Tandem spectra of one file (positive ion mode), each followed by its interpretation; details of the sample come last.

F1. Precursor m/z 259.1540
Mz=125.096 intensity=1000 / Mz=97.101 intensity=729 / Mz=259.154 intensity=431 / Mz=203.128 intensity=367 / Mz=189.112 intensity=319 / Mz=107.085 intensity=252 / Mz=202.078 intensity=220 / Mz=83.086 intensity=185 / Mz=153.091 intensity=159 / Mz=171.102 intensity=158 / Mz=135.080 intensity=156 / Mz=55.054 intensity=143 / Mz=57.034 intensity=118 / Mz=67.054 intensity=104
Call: The ion is C13H23O5+. (p = 1.00). tR 5.1 min.
Peak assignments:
m/z 55.054 C4H7+
m/z 57.034 C3H5O+
m/z 67.054 C5H7+
m/z 83.086 C6H11+
m/z 97.101 C7H13+
m/z 107.085 C8H11+
m/z 125.096 C8H13O+
m/z 135.080 C9H11O+
m/z 153.091 C9H13O2+
m/z 171.102 C9H15O3+
m/z 189.112 C9H17O4+
m/z 203.128 C10H19O4+
m/z 259.154 C13H23O5+ precursor

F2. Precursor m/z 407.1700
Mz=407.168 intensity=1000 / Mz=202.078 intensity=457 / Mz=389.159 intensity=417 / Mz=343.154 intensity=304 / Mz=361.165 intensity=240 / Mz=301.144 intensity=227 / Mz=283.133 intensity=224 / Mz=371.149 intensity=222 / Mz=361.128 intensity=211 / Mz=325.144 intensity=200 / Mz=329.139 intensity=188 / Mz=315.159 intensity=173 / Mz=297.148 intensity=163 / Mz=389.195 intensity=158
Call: Ion C21H27O8+, likely [M+H]+ of C21H26O8; structure open. (p = 0.83). tR 5.1 min.
Peak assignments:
m/z 283.133 C18H19O3+
m/z 297.148 C19H21O3+
m/z 301.144 C18H21O4+
m/z 315.159 C19H23O4+
m/z 325.144 C20H21O4+
m/z 329.139 C19H21O5+
m/z 343.154 C20H23O5+
m/z 361.128 C19H21O7+
m/z 361.165 C20H25O6+
m/z 371.149 C21H23O6+
m/z 389.159 C21H25O7+
m/z 407.168 C21H27O8+ precursor

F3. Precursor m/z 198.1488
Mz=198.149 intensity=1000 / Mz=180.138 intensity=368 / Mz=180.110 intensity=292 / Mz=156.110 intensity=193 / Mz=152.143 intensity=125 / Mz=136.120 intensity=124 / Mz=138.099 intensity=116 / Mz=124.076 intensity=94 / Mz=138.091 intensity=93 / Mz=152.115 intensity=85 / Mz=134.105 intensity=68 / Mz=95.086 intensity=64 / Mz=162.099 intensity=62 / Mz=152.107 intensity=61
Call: The ion is C11H20NO2+. (p = 0.98). tR 5.2 min.
Peak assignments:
m/z 95.086 C7H11+
m/z 124.076 C7H10NO+
m/z 138.091 C8H12NO+
m/z 152.107 C9H14NO+
m/z 152.143 C10H18N+
m/z 180.138 C11H18NO+
m/z 198.149 C11H20NO2+ precursor

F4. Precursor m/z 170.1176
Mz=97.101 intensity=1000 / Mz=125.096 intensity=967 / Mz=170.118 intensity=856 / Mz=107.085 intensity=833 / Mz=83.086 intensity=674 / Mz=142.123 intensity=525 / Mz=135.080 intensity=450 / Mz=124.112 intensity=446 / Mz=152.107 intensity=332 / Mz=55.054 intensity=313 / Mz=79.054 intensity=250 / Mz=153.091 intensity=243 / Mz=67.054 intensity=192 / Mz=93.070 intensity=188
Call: The ion is C9H16NO2+. May be an in-source fragment. (p = 1.00). tR 5.2 min.
Peak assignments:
m/z 55.054 C4H7+
m/z 67.054 C5H7+
m/z 79.054 C6H7+
m/z 83.086 C6H11+
m/z 93.070 C7H9+
m/z 97.101 C7H13+
m/z 107.085 C8H11+
m/z 124.112 C8H14N+
m/z 125.096 C8H13O+
m/z 135.080 C9H11O+
m/z 142.123 C8H16NO+
m/z 152.107 C9H14NO+
m/z 153.091 C9H13O2+
m/z 170.118 C9H16NO2+ precursor

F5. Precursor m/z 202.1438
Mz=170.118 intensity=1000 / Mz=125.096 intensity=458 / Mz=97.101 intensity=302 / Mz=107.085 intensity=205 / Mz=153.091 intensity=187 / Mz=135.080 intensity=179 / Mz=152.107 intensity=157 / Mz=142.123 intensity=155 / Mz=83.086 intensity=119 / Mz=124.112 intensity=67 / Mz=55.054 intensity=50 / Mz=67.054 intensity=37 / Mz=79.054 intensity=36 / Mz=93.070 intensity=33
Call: The ion is C10H20NO3+. (p = 1.00). tR 5.2 min.
Peak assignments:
m/z 55.054 C4H7+
m/z 83.086 C6H11+
m/z 97.101 C7H13+
m/z 107.085 C8H11+
m/z 124.112 C8H14N+
m/z 125.096 C8H13O+
m/z 135.080 C9H11O+
m/z 142.123 C8H16NO+
m/z 152.107 C9H14NO+
m/z 153.091 C9H13O2+
m/z 170.118 C9H16NO2+

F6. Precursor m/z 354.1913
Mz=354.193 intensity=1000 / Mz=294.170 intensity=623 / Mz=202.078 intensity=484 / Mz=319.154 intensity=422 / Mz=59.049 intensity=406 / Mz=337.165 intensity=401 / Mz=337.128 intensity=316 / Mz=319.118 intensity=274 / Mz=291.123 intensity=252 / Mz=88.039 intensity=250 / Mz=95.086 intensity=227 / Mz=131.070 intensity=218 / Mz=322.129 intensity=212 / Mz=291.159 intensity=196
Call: The ion is C18H28NO6+. (p = 0.96). tR 5.2 min.
Peak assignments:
m/z 59.049 C3H7O+
m/z 88.039 C3H6NO2+
m/z 95.086 C7H11+
m/z 131.070 C6H11O3+
m/z 291.123 C16H19O5+
m/z 291.159 C17H23O4+
m/z 294.170 C16H24NO4+
m/z 319.154 C18H23O5+
m/z 337.165 C18H25O6+
m/z 354.193 C18H28NO6+ precursor

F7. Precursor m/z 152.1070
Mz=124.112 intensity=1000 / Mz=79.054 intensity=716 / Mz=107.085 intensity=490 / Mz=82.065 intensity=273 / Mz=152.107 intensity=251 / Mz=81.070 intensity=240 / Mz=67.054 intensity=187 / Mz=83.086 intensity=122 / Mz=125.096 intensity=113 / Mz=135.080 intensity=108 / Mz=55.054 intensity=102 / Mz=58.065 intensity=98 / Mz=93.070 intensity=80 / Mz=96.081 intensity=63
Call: The ion is C9H14NO+. May be an in-source fragment. (p = 0.99). tR 5.2 min.
Peak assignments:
m/z 55.054 C4H7+
m/z 58.065 C3H8N+
m/z 67.054 C5H7+
m/z 79.054 C6H7+
m/z 81.070 C6H9+
m/z 82.065 C5H8N+
m/z 83.086 C6H11+
m/z 93.070 C7H9+
m/z 96.081 C6H10N+
m/z 107.085 C8H11+
m/z 124.112 C8H14N+
m/z 125.096 C8H13O+
m/z 135.080 C9H11O+
m/z 152.107 C9H14NO+ precursor

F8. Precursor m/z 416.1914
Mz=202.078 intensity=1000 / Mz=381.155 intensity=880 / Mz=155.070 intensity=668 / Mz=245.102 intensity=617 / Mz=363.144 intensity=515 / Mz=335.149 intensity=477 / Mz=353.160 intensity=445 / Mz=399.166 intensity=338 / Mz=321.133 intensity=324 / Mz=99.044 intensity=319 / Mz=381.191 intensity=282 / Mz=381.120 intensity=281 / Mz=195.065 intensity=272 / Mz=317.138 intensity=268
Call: Ion C19H30NO9+, likely [M+NH4]+ of C19H26O9; structure open. (p = 0.86). tR 5.2 min.
Peak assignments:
m/z 99.044 C5H7O2+
m/z 155.070 C8H11O3+
m/z 195.065 C10H11O4+
m/z 245.102 C11H17O6+
m/z 317.138 C18H21O5+
m/z 321.133 C17H21O6+
m/z 335.149 C18H23O6+
m/z 353.160 C18H25O7+
m/z 363.144 C19H23O7+
m/z 381.155 C19H25O8+
m/z 399.166 C19H27O9+

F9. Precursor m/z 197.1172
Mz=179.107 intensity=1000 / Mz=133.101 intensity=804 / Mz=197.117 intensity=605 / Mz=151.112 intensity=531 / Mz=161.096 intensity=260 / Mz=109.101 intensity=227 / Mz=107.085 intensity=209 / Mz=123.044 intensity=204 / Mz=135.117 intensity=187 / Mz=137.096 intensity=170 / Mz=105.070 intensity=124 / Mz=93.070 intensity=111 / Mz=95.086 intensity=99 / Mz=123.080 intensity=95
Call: The ion is C11H17O3+. Class: Benzofurans. (p = 1.00). tR 5.2 min.
Peak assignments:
m/z 93.070 C7H9+
m/z 95.086 C7H11+
m/z 105.070 C8H9+
m/z 107.085 C8H11+
m/z 109.101 C8H13+
m/z 123.044 C7H7O2+
m/z 133.101 C10H13+
m/z 135.117 C10H15+
m/z 151.112 C10H15O+
m/z 161.096 C11H13O+
m/z 179.107 C11H15O2+
m/z 197.117 C11H17O3+ precursor

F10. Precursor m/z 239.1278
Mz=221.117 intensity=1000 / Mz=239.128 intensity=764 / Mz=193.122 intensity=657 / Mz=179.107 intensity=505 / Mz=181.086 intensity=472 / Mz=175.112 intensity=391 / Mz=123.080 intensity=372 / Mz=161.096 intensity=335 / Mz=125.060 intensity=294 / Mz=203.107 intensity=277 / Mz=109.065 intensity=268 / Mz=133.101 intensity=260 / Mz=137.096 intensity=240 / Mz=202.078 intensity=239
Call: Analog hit: artemisinin | CC1CCC2C(C)C(=O)OC3OC4(C)CCC1C32OO4 | [M+H-H2O]+ | delta -26.0157 | -C2H2. Ion formula C13H19O4+. Treat the relationship as a lead only. tR 5.2 min.
Peak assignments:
m/z 109.065 C7H9O+
m/z 125.060 C7H9O2+
m/z 133.101 C10H13+
m/z 161.096 C11H13O+
m/z 175.112 C12H15O+
m/z 179.107 C11H15O2+
m/z 181.086 C10H13O3+
m/z 193.122 C12H17O2+
m/z 203.107 C13H15O2+
m/z 221.117 C13H17O3+
m/z 239.128 C13H19O4+ precursor

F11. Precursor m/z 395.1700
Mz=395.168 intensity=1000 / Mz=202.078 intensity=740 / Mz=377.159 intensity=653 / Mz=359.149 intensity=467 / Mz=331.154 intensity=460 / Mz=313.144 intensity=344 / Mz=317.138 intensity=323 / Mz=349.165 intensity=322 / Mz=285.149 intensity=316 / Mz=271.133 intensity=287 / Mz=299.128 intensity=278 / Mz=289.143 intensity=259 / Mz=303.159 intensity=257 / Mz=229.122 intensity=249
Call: Not annotated. tR 5.2 min.

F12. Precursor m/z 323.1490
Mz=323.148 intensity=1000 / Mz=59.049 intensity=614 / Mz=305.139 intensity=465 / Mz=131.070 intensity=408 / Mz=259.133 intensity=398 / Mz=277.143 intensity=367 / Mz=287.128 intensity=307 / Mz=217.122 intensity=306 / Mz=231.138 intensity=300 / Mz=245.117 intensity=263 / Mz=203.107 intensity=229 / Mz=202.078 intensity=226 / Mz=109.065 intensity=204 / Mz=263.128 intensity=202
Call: Ion C17H23O6+, likely [M+H]+ of C17H22O6; structure open. (p = 0.84). tR 5.3 min.
Peak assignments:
m/z 59.049 C3H7O+
m/z 109.065 C7H9O+
m/z 131.070 C6H11O3+
m/z 203.107 C13H15O2+
m/z 217.122 C14H17O2+
m/z 231.138 C15H19O2+
m/z 245.117 C15H17O3+
m/z 259.133 C16H19O3+
m/z 263.128 C15H19O4+
m/z 277.143 C16H21O4+
m/z 287.128 C17H19O4+
m/z 305.139 C17H21O5+
m/z 323.148 C17H23O6+ precursor

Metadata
MS platform: Orbitrap Exploris 120
Study design: Interlaboratory LC-MS comparison of marine dissolved organic matter and algal extracts. Samples include an algal extract, a marine DOM sample, and mixtures of the two at different ratios, measured in triplicate with blanks and QC.
Preparation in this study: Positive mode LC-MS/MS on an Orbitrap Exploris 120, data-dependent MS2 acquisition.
This injection: method: positive mode, MS2, Orbitrap Exploris 120; material: algal extract mixed with marine dissolved organic matter
Study: DOM Interlab LCMS Study - Lab 19
